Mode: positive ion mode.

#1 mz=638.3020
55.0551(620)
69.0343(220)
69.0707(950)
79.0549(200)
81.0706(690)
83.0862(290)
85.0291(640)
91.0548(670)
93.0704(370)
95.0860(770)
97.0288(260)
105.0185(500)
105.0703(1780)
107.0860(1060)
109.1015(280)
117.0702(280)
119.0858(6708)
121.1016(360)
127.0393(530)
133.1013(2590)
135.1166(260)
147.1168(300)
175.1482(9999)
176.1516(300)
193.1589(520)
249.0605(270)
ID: C28H48NO15+; most likely C28H44O15 as [M+NH4]+. No structure assigned. CE 27.5.
Assigned peaks: m/z 55.0551 C4H7+; m/z 69.0707 C5H9+; m/z 81.0706 C6H9+; m/z 85.0291 C4H5O2+; m/z 91.0548 C7H7+; m/z 95.0860 C7H11+; m/z 105.0185 C3H5O4+; m/z 105.0703 C8H9+; m/z 107.0860 C8H11+; m/z 119.0858 C9H11+; m/z 127.0393 C6H7O3+; m/z 133.1013 C10H13+; m/z 175.1482 C13H19+; m/z 193.1589 C13H21O+

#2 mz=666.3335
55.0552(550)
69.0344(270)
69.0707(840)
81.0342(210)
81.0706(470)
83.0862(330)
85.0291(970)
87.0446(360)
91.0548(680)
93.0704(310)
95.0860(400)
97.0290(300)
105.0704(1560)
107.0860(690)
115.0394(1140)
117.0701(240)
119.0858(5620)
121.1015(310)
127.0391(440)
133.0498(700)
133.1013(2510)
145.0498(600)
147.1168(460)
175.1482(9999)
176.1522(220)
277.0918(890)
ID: C30H52NO15+; most likely C30H48O15 as [M+NH4]+. No structure assigned. CE 27.5.
Assigned peaks: m/z 55.0552 C4H7+; m/z 69.0707 C5H9+; m/z 81.0706 C6H9+; m/z 85.0291 C4H5O2+; m/z 91.0548 C7H7+; m/z 95.0860 C7H11+; m/z 105.0704 C8H9+; m/z 107.0860 C8H11+; m/z 115.0394 C5H7O3+; m/z 119.0858 C9H11+; m/z 127.0391 C6H7O3+; m/z 133.0498 C5H9O4+; m/z 133.1013 C10H13+; m/z 145.0498 C6H9O4+; m/z 147.1168 C11H15+; m/z 175.1482 C13H19+; m/z 277.0918 C11H17O8+

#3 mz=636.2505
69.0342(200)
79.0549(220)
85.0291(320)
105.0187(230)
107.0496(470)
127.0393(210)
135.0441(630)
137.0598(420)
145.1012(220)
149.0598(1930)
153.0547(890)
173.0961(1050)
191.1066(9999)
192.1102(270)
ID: C27H42NO16+; most likely C27H38O16 as [M+NH4]+. No structure assigned. Class: Organooxygen compounds. CE 27.5.
Assigned peaks: m/z 107.0496 C7H7O+; m/z 135.0441 C8H7O2+; m/z 137.0598 C8H9O2+; m/z 149.0598 C9H9O2+; m/z 153.0547 C8H9O3+; m/z 173.0961 C12H13O+; m/z 191.1066 C12H15O2+

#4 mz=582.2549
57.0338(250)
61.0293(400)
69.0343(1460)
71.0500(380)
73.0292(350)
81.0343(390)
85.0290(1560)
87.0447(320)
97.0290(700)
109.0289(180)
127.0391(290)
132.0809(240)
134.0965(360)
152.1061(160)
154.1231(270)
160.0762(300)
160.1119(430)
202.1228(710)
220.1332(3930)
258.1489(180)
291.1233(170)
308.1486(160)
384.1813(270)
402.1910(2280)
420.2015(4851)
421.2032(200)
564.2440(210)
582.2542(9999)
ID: Ion formula C28H40NO12+; adduct and structure open. Class: Organooxygen compounds. CE 27.5.
Assigned peaks: m/z 57.0338 C3H5O+; m/z 61.0293 C2H5O2+; m/z 69.0343 C4H5O+; m/z 71.0500 C4H7O+; m/z 73.0292 C3H5O2+; m/z 81.0343 C5H5O+; m/z 85.0290 C4H5O2+; m/z 87.0447 C4H7O2+; m/z 97.0290 C5H5O2+; m/z 127.0391 C6H7O3+; m/z 132.0809 C9H10N+; m/z 134.0965 C9H12N+; m/z 154.1231 C9H16NO+; m/z 160.0762 C10H10NO+; m/z 160.1119 C11H14N+; m/z 202.1228 C13H16NO+; m/z 220.1332 C13H18NO2+; m/z 384.1813 C22H26NO5+ loss of C6H14O7; m/z 402.1910 C22H28NO6+ loss of C6H12O6; m/z 420.2015 C22H30NO7+ loss of C6H10O5; m/z 564.2440 C28H38NO11+ loss of H2O; m/z 582.2542 precursor

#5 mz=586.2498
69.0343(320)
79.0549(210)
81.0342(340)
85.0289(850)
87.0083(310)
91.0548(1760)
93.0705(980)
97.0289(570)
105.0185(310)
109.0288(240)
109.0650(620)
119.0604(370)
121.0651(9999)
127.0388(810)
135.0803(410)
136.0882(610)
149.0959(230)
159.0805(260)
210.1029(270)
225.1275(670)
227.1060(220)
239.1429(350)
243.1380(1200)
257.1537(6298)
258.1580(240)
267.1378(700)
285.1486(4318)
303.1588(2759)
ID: C27H40NO13+; most likely C27H36O13 as [M+NH4]+. No structure assigned. CE 27.5.
Assigned peaks: m/z 85.0289 C4H5O2+; m/z 91.0548 C7H7+; m/z 93.0705 C7H9+; m/z 97.0289 C5H5O2+; m/z 109.0650 C7H9O+; m/z 121.0651 C8H9O+; m/z 127.0388 C6H7O3+; m/z 135.0803 C9H11O+; m/z 225.1275 C16H17O+; m/z 243.1380 C16H19O2+; m/z 257.1537 C17H21O2+; m/z 267.1378 C18H19O2+; m/z 285.1486 C18H21O3+; m/z 303.1588 C18H23O4+

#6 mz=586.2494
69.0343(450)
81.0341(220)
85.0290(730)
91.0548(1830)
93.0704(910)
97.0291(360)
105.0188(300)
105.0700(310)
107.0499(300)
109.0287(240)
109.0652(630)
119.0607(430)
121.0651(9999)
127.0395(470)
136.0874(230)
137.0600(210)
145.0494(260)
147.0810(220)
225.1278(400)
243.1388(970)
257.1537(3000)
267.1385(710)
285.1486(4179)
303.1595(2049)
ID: C27H40NO13+; most likely C27H36O13 as [M+NH4]+. No structure assigned. CE 27.5.
Assigned peaks: m/z 69.0343 C4H5O+; m/z 85.0290 C4H5O2+; m/z 91.0548 C7H7+; m/z 93.0704 C7H9+; m/z 109.0652 C7H9O+; m/z 121.0651 C8H9O+; m/z 127.0395 C6H7O3+; m/z 225.1278 C16H17O+; m/z 243.1388 C16H19O2+; m/z 257.1537 C17H21O2+; m/z 267.1385 C18H19O2+; m/z 285.1486 C18H21O3+; m/z 303.1595 C18H23O4+

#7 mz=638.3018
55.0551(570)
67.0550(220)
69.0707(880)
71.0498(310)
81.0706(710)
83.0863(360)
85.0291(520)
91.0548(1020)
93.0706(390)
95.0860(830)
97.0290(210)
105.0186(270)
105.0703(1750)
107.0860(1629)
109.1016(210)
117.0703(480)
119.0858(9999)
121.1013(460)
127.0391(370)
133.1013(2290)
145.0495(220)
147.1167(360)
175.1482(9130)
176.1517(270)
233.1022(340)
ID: C28H48NO15+; most likely C28H44O15 as [M+NH4]+. No structure assigned. CE 27.5.
Assigned peaks: m/z 55.0551 C4H7+; m/z 69.0707 C5H9+; m/z 81.0706 C6H9+; m/z 85.0291 C4H5O2+; m/z 91.0548 C7H7+; m/z 95.0860 C7H11+; m/z 105.0703 C8H9+; m/z 107.0860 C8H11+; m/z 117.0703 C9H9+; m/z 119.0858 C9H11+; m/z 121.1013 C9H13+; m/z 133.1013 C10H13+; m/z 175.1482 C13H19+

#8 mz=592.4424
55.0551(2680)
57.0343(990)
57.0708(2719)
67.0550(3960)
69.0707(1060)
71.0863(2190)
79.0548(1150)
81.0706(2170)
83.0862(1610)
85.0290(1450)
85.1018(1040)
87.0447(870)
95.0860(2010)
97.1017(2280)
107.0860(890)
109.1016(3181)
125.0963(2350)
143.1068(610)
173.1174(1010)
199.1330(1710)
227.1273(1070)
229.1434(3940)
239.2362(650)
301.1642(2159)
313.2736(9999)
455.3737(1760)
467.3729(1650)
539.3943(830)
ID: C31H62NO9+; most likely C31H58O9 as [M+NH4]+. No structure assigned. CE 27.5.
Assigned peaks: m/z 55.0551 C4H7+; m/z 57.0343 C3H5O+; m/z 57.0708 C4H9+; m/z 67.0550 C5H7+; m/z 69.0707 C5H9+; m/z 71.0863 C5H11+; m/z 79.0548 C6H7+; m/z 81.0706 C6H9+; m/z 83.0862 C6H11+; m/z 85.0290 C4H5O2+; m/z 85.1018 C6H13+; m/z 87.0447 C4H7O2+; m/z 95.0860 C7H11+; m/z 97.1017 C7H13+; m/z 107.0860 C8H11+; m/z 109.1016 C8H13+; m/z 125.0963 C8H13O+; m/z 143.1068 C8H15O2+; m/z 173.1174 C9H17O3+; m/z 199.1330 C11H19O3+; m/z 227.1273 C12H19O4+; m/z 229.1434 C12H21O4+; m/z 239.2362 C16H31O+; m/z 301.1642 C15H25O6+; m/z 313.2736 C19H37O3+; m/z 455.3737 C27H51O5+ loss of C4H11NO4; m/z 467.3729 C28H51O5+ loss of C3H11NO4; m/z 539.3943 C31H55O7+ loss of 2 H2O + NH3

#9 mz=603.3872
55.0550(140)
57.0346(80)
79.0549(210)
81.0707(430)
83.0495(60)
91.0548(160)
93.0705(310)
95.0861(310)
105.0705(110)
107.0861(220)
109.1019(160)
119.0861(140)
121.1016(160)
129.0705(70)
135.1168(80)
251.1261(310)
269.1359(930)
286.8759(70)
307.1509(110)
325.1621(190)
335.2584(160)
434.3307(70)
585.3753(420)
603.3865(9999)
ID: C33H56NaO8+; most likely C33H56O8 as [M+Na]+. No structure assigned. CE 27.5.
Assigned peaks: m/z 55.0550 C4H7+; m/z 79.0549 C6H7+; m/z 81.0707 C6H9+; m/z 83.0495 C5H7O+; m/z 91.0548 C7H7+; m/z 93.0705 C7H9+; m/z 95.0861 C7H11+; m/z 105.0705 C8H9+; m/z 107.0861 C8H11+; m/z 109.1019 C8H13+; m/z 119.0861 C9H11+; m/z 121.1016 C9H13+; m/z 129.0705 C10H9+; m/z 135.1168 C10H15+; m/z 251.1261 C12H20NaO4+; m/z 269.1359 C12H22NaO5+; m/z 307.1509 C15H24NaO5+; m/z 325.1621 C15H26NaO6+; m/z 335.2584 C21H35O3+; m/z 585.3753 C33H54NaO7+ loss of H2O; m/z 603.3865 precursor

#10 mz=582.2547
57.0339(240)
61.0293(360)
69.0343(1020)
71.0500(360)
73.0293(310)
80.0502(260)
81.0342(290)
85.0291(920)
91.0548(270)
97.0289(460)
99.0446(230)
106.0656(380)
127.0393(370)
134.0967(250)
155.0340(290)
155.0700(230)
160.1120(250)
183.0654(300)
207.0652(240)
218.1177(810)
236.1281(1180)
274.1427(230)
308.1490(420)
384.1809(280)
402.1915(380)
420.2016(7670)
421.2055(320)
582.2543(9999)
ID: C28H40NO12+; most likely C28H39NO12 as [M+H]+. No structure assigned. Class: Organooxygen compounds. CE 27.5.
Assigned peaks: m/z 61.0293 C2H5O2+; m/z 69.0343 C4H5O+; m/z 71.0500 C4H7O+; m/z 73.0293 C3H5O2+; m/z 85.0291 C4H5O2+; m/z 97.0289 C5H5O2+; m/z 106.0656 C7H8N+; m/z 127.0393 C6H7O3+; m/z 218.1177 C13H16NO2+; m/z 236.1281 C13H18NO3+; m/z 308.1490 C16H22NO5+; m/z 402.1915 C22H28NO6+ loss of C6H12O6; m/z 420.2016 C22H30NO7+ loss of C6H10O5; m/z 582.2543 precursor

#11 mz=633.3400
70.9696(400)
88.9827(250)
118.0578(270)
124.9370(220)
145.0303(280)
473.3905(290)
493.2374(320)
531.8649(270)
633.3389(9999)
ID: Not annotated. CE 27.5.

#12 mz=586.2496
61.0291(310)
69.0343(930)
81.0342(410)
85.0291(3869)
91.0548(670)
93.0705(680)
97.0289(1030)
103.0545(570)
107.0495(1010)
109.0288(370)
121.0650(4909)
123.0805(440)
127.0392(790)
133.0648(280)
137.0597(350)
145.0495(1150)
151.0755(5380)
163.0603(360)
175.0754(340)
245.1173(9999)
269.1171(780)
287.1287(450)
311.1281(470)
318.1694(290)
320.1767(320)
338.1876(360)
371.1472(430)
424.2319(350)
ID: C27H40NO13+; most likely C27H36O13 as [M+NH4]+. No structure assigned. Class: Stilbenes. CE 27.5.
Assigned peaks: m/z 69.0343 C4H5O+; m/z 81.0342 C5H5O+; m/z 85.0291 C4H5O2+; m/z 91.0548 C7H7+; m/z 93.0705 C7H9+; m/z 97.0289 C5H5O2+; m/z 103.0545 C8H7+; m/z 107.0495 C7H7O+; m/z 121.0650 C8H9O+; m/z 123.0805 C8H11O+; m/z 127.0392 C6H7O3+; m/z 145.0495 C6H9O4+; m/z 151.0755 C9H11O2+; m/z 245.1173 C15H17O3+; m/z 269.1171 C17H17O3+; m/z 287.1287 C17H19O4+; m/z 311.1281 C19H19O4+

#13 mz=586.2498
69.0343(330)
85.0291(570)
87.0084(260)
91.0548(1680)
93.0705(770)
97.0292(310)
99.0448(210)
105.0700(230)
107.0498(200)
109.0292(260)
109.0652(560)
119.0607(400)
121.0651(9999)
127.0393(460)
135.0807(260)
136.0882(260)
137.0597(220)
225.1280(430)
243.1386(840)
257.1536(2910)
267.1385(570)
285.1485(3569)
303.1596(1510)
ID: C27H40NO13+; most likely C27H36O13 as [M+NH4]+. No structure assigned. CE 27.5.
Assigned peaks: m/z 85.0291 C4H5O2+; m/z 91.0548 C7H7+; m/z 93.0705 C7H9+; m/z 109.0652 C7H9O+; m/z 121.0651 C8H9O+; m/z 127.0393 C6H7O3+; m/z 225.1280 C16H17O+; m/z 243.1386 C16H19O2+; m/z 257.1536 C17H21O2+; m/z 267.1385 C18H19O2+; m/z 285.1485 C18H21O3+; m/z 303.1596 C18H23O4+

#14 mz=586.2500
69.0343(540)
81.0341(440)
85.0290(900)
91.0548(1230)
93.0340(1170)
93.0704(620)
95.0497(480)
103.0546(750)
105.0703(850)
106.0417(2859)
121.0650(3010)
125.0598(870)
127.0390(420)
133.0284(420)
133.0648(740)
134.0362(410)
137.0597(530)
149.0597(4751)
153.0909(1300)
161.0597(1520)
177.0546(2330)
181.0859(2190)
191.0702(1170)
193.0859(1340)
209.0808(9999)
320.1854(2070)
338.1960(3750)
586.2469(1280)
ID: Ion formula C27H40NO13+; adduct and structure open. CE 27.5.
Assigned peaks: m/z 69.0343 C4H5O+; m/z 81.0341 C5H5O+; m/z 85.0290 C4H5O2+; m/z 91.0548 C7H7+; m/z 93.0340 C6H5O+; m/z 93.0704 C7H9+; m/z 95.0497 C6H7O+; m/z 103.0546 C8H7+; m/z 105.0703 C8H9+; m/z 106.0417 C7H6O+•; m/z 121.0650 C8H9O+; m/z 125.0598 C7H9O2+; m/z 127.0390 C6H7O3+; m/z 133.0284 C8H5O2+; m/z 133.0648 C9H9O+; m/z 137.0597 C8H9O2+; m/z 149.0597 C9H9O2+; m/z 153.0909 C9H13O2+; m/z 161.0597 C10H9O2+; m/z 177.0546 C10H9O3+; m/z 181.0859 C10H13O3+; m/z 191.0702 C11H11O3+; m/z 193.0859 C11H13O3+; m/z 209.0808 C11H13O4+; m/z 320.1854 C18H26NO4+; m/z 338.1960 C18H28NO5+; m/z 586.2469 precursor

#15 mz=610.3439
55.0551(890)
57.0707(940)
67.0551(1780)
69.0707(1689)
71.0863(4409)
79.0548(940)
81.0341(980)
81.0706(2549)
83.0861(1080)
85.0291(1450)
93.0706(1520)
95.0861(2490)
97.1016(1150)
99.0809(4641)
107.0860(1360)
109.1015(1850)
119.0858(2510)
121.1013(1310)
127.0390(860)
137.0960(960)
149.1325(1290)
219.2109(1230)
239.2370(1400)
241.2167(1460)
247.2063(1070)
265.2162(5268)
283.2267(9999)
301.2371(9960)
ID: C28H52NO13+; most likely C28H48O13 as [M+NH4]+. No structure assigned. CE 27.5.
Assigned peaks: m/z 55.0551 C4H7+; m/z 57.0707 C4H9+; m/z 67.0551 C5H7+; m/z 69.0707 C5H9+; m/z 71.0863 C5H11+; m/z 79.0548 C6H7+; m/z 81.0341 C5H5O+; m/z 81.0706 C6H9+; m/z 83.0861 C6H11+; m/z 85.0291 C4H5O2+; m/z 93.0706 C7H9+; m/z 95.0861 C7H11+; m/z 97.1016 C7H13+; m/z 99.0809 C6H11O+; m/z 107.0860 C8H11+; m/z 109.1015 C8H13+; m/z 119.0858 C9H11+; m/z 121.1013 C9H13+; m/z 127.0390 C6H7O3+; m/z 137.0960 C9H13O+; m/z 149.1325 C11H17+; m/z 219.2109 C16H27+; m/z 239.2370 C16H31O+; m/z 241.2167 C15H29O2+; m/z 247.2063 C17H27O+; m/z 265.2162 C17H29O2+; m/z 283.2267 C17H31O3+; m/z 301.2371 C17H33O4+

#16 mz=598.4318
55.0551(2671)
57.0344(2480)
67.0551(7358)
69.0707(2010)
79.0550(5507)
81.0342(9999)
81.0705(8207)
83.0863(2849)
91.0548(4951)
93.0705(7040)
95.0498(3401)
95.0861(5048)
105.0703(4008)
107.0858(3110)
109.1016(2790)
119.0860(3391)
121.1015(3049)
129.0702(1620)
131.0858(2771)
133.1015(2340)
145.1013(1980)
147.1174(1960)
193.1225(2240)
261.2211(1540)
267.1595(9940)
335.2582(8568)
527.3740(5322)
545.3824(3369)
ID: C33H60NO8+; most likely C33H56O8 as [M+NH4]+. No structure assigned. CE 27.5.
Assigned peaks: m/z 55.0551 C4H7+; m/z 57.0344 C3H5O+; m/z 67.0551 C5H7+; m/z 69.0707 C5H9+; m/z 79.0550 C6H7+; m/z 81.0342 C5H5O+; m/z 81.0705 C6H9+; m/z 83.0863 C6H11+; m/z 91.0548 C7H7+; m/z 93.0705 C7H9+; m/z 95.0498 C6H7O+; m/z 95.0861 C7H11+; m/z 105.0703 C8H9+; m/z 107.0858 C8H11+; m/z 109.1016 C8H13+; m/z 119.0860 C9H11+; m/z 121.1015 C9H13+; m/z 129.0702 C10H9+; m/z 131.0858 C10H11+; m/z 133.1015 C10H13+; m/z 145.1013 C11H13+; m/z 147.1174 C11H15+; m/z 193.1225 C12H17O2+; m/z 261.2211 C18H29O+; m/z 267.1595 C15H23O4+; m/z 335.2582 C21H35O3+; m/z 527.3740 C33H51O5+ loss of H9NO3; m/z 545.3824 C33H53O6+ loss of 2 H2O + NH3

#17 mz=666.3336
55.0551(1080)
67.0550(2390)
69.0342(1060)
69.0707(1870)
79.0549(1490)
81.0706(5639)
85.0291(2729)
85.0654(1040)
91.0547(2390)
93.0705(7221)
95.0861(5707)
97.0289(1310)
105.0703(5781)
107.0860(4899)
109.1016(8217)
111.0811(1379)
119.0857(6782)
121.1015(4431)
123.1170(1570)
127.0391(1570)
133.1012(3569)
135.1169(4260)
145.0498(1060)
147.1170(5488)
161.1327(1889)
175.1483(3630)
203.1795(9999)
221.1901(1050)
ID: C30H52NO15+; most likely C30H48O15 as [M+NH4]+. No structure assigned. CE 27.5.
Assigned peaks: m/z 55.0551 C4H7+; m/z 67.0550 C5H7+; m/z 69.0342 C4H5O+; m/z 69.0707 C5H9+; m/z 79.0549 C6H7+; m/z 81.0706 C6H9+; m/z 85.0291 C4H5O2+; m/z 85.0654 C5H9O+; m/z 91.0547 C7H7+; m/z 93.0705 C7H9+; m/z 95.0861 C7H11+; m/z 97.0289 C5H5O2+; m/z 105.0703 C8H9+; m/z 107.0860 C8H11+; m/z 109.1016 C8H13+; m/z 111.0811 C7H11O+; m/z 119.0857 C9H11+; m/z 121.1015 C9H13+; m/z 123.1170 C9H15+; m/z 127.0391 C6H7O3+; m/z 133.1012 C10H13+; m/z 135.1169 C10H15+; m/z 145.0498 C6H9O4+; m/z 147.1170 C11H15+; m/z 161.1327 C12H17+; m/z 175.1483 C13H19+; m/z 203.1795 C15H23+; m/z 221.1901 C15H25O+

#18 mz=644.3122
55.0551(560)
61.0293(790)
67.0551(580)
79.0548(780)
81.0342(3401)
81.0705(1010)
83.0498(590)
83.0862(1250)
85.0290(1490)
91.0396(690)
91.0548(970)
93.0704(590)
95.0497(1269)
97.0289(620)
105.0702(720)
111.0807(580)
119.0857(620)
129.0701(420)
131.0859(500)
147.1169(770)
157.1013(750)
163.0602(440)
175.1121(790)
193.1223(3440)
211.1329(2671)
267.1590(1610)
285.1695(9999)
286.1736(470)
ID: C27H50NO16+; most likely C27H46O16 as [M+NH4]+. No structure assigned. CE 27.5.
Assigned peaks: m/z 55.0551 C4H7+; m/z 61.0293 C2H5O2+; m/z 67.0551 C5H7+; m/z 79.0548 C6H7+; m/z 81.0342 C5H5O+; m/z 81.0705 C6H9+; m/z 83.0498 C5H7O+; m/z 83.0862 C6H11+; m/z 85.0290 C4H5O2+; m/z 91.0396 C3H7O3+; m/z 91.0548 C7H7+; m/z 93.0704 C7H9+; m/z 95.0497 C6H7O+; m/z 97.0289 C5H5O2+; m/z 105.0702 C8H9+; m/z 111.0807 C7H11O+; m/z 119.0857 C9H11+; m/z 129.0701 C10H9+; m/z 131.0859 C10H11+; m/z 147.1169 C11H15+; m/z 157.1013 C12H13+; m/z 163.0602 C6H11O5+; m/z 175.1121 C12H15O+; m/z 193.1223 C12H17O2+; m/z 211.1329 C12H19O3+; m/z 267.1590 C15H23O4+; m/z 285.1695 C15H25O5+

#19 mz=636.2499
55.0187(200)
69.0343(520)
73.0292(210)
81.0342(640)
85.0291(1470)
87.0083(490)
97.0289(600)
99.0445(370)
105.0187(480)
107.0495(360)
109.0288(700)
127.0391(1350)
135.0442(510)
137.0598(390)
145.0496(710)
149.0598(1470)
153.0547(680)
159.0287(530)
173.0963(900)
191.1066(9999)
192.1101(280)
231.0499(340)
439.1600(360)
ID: C27H42NO16+; most likely C27H38O16 as [M+NH4]+. No structure assigned. Class: Organooxygen compounds. CE 27.5.
Assigned peaks: m/z 69.0343 C4H5O+; m/z 81.0342 C5H5O+; m/z 85.0291 C4H5O2+; m/z 87.0083 C3H3O3+; m/z 97.0289 C5H5O2+; m/z 105.0187 C3H5O4+; m/z 109.0288 C6H5O2+; m/z 127.0391 C6H7O3+; m/z 135.0442 C8H7O2+; m/z 145.0496 C6H9O4+; m/z 149.0598 C9H9O2+; m/z 153.0547 C8H9O3+; m/z 159.0287 C6H7O5+; m/z 173.0963 C12H13O+; m/z 191.1066 C12H15O2+

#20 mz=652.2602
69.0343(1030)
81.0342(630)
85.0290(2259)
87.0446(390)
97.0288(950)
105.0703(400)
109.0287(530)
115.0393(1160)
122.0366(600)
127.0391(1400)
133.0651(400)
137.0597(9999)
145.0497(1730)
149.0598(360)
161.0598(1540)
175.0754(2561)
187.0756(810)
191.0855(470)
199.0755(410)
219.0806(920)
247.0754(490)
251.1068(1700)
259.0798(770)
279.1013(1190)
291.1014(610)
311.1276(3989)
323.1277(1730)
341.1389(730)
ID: C31H42NO14+; most likely C31H38O14 as [M+NH4]+. No structure assigned. CE 27.5.
Assigned peaks: m/z 69.0343 C4H5O+; m/z 81.0342 C5H5O+; m/z 85.0290 C4H5O2+; m/z 97.0288 C5H5O2+; m/z 105.0703 C8H9+; m/z 109.0287 C6H5O2+; m/z 115.0393 C5H7O3+; m/z 127.0391 C6H7O3+; m/z 133.0651 C9H9O+; m/z 137.0597 C8H9O2+; m/z 145.0497 C6H9O4+; m/z 161.0598 C10H9O2+; m/z 175.0754 C11H11O2+; m/z 187.0756 C12H11O2+; m/z 191.0855 C15H11+; m/z 199.0755 C13H11O2+; m/z 219.0806 C16H11O+; m/z 247.0754 C17H11O2+; m/z 251.1068 C17H15O2+; m/z 279.1013 C18H15O3+; m/z 291.1014 C19H15O3+; m/z 311.1276 C19H19O4+; m/z 323.1277 C20H19O4+; m/z 341.1389 C20H21O5+

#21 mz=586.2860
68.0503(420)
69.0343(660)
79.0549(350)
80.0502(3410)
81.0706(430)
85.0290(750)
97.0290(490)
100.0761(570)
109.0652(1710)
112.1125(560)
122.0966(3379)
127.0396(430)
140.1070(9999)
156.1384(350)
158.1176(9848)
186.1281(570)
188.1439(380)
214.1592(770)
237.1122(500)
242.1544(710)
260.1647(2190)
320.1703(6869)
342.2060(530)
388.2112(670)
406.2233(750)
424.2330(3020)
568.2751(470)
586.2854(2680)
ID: Tentative composition C28H44NO12+. CE 27.5.
Assigned peaks: m/z 68.0503 C4H6N+; m/z 69.0343 C4H5O+; m/z 80.0502 C5H6N+; m/z 81.0706 C6H9+; m/z 85.0290 C4H5O2+; m/z 97.0290 C5H5O2+; m/z 100.0761 C5H10NO+; m/z 109.0652 C7H9O+; m/z 112.1125 C7H14N+; m/z 122.0966 C8H12N+; m/z 127.0396 C6H7O3+; m/z 140.1070 C8H14NO+; m/z 158.1176 C8H16NO2+; m/z 186.1281 C13H16N+; m/z 214.1592 C15H20N+; m/z 237.1122 C13H17O4+; m/z 242.1544 C16H20NO+; m/z 260.1647 C16H22NO2+; m/z 320.1703 C14H26NO7+; m/z 342.2060 C21H28NO3+; m/z 388.2112 C22H30NO5+ loss of C6H14O7; m/z 406.2233 C22H32NO6+ loss of C6H12O6; m/z 424.2330 C22H34NO7+ loss of C6H10O5; m/z 568.2751 C28H42NO11+ loss of H2O; m/z 586.2854 precursor

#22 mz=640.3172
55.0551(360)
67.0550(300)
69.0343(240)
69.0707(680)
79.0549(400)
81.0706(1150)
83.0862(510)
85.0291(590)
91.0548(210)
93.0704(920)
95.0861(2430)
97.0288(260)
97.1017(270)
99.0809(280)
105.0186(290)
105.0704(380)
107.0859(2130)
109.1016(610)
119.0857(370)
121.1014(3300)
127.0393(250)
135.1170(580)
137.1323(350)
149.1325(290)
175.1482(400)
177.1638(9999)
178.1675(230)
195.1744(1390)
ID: C28H50NO15+; most likely C28H46O15 as [M+NH4]+. No structure assigned. Class: Prenol lipids. CE 27.5.
Assigned peaks: m/z 69.0707 C5H9+; m/z 79.0549 C6H7+; m/z 81.0706 C6H9+; m/z 83.0862 C6H11+; m/z 85.0291 C4H5O2+; m/z 93.0704 C7H9+; m/z 95.0861 C7H11+; m/z 107.0859 C8H11+; m/z 109.1016 C8H13+; m/z 121.1014 C9H13+; m/z 135.1170 C10H15+; m/z 175.1482 C13H19+; m/z 177.1638 C13H21+; m/z 195.1744 C13H23O+

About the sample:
Study organism: Stemona japonica
Acquired on: Q Exactive
Title: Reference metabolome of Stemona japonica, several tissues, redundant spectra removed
